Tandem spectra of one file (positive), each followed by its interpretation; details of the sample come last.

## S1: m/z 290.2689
Very strong: 290.2689 [C16H36NO3+ (precursor)] | Strong: 242.2478 [C15H32NO+ loss of CH4O2] | Medium: 56.0503 [C3H6N+] 74.0608 [C3H8NO+] 88.0763 [C4H10NO+] 122.0814 [C4H12NO3+ loss of C12H24] | Weak: 57.0707 [C4H9+] 58.0660 [C3H8N+] 60.0452 71.0862 [C5H11+] 85.1017 86.0605 [C4H8NO+] 118.0863 [C5H12NO2+ loss of C11H24O] 272.2589 [C16H34NO2+ loss of H2O]
Call: Composition C16H36NO3+; not identified further. Likely class: Organonitrogen compounds. Confidence 0.99. RT 5.1 min.

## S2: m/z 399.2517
Very strong: 57.0707 [C4H9+ from *CCCC] 101.0966 [C6H13O+ from *CCOCCCC] 199.0733 [C6H16O5P+] | Strong: 55.0551 [C4H7+] 83.0861 [C6H11+] 98.9847 [H4O4P+] 143.0126 299.1624 [C12H28O6P+ from *OP(=O)(OCCOCCCC)OCCOCCCC] | Medium: 125.0210 135.9645 224.7839 287.8321 399.2507 [C18H40O7P+ (precursor)] | Weak: 59.0498 [C3H7O+] 87.8645 106.9861 186.8383
Call: [M+H]+ of C18H39O7P: Tri(butoxyethyl)phosphate, CCCCOCCOP(=O)(OCCOCCCC)OCCOCCCC. Likely class: Organic phosphoric acids and derivatives. Confidence 0.96. RT 6.5 min.
Ranked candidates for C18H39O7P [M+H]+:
  Tri(butoxyethyl)phosphate, CCCCOCCOP(=O)(OCCOCCCC)OCCOCCCC, p=0.96
  something else, p=0.04

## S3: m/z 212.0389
Very strong: 152.0068 [C3H3N3NaO3+ loss of CH4N2O] | Strong: 195.0126 [C4H4N4NaO4+ loss of NH3] | Medium: 83.0223 212.0403 [C4H7N5NaO4+ (precursor)] | Weak: 54.0408 142.1510 169.0336 171.0340
Call: C4H7N5NaO4+; most likely C4H7N5O4 as [M+Na]+. No structure assigned. Confidence 0.91. RT 11.7 min.
Ranked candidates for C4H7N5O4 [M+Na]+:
  tetrauret, NC(=O)NC(=O)NC(=O)NC(N)=O, p=0.21
  something else, p=0.79

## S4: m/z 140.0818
Very strong: 140.0819 [C6H10N3O+ (precursor)] | Medium: 56.0503 [C3H6N+ loss of C3H4N2O] 116.9722 | Weak: 57.9356 58.0296 [C2H4NO+ loss of C4H6N2] 74.0970 98.0717 [C4H8N3+ loss of C2H2O] 98.9617 99.0558 99.0922 112.0511 122.0715 [C6H8N3+ loss of H2O]
Call: C6H10N3O+; most likely C6H9N3O as [M+H]+. No structure assigned. Likely class: Organonitrogen compounds. Confidence 0.94. RT 11.7 min.
Ranked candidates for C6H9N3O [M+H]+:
  4-Amino-5-hydroxymethyl-2-methylpyrimidine, Cc1ncc(CO)c(=N)[nH]1, p=0.41
  N-(1-methylpyrazol-4-yl)acetamide, CC(=O)Nc1cnn(C)c1, p=0.05
  something else, p=0.54

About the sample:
Acquired on: Q Exactive
Method: C18 RP UHPLC, Q Exactive, positive mode
Run type: blank
Data set: Lab Serum Samples 11122019
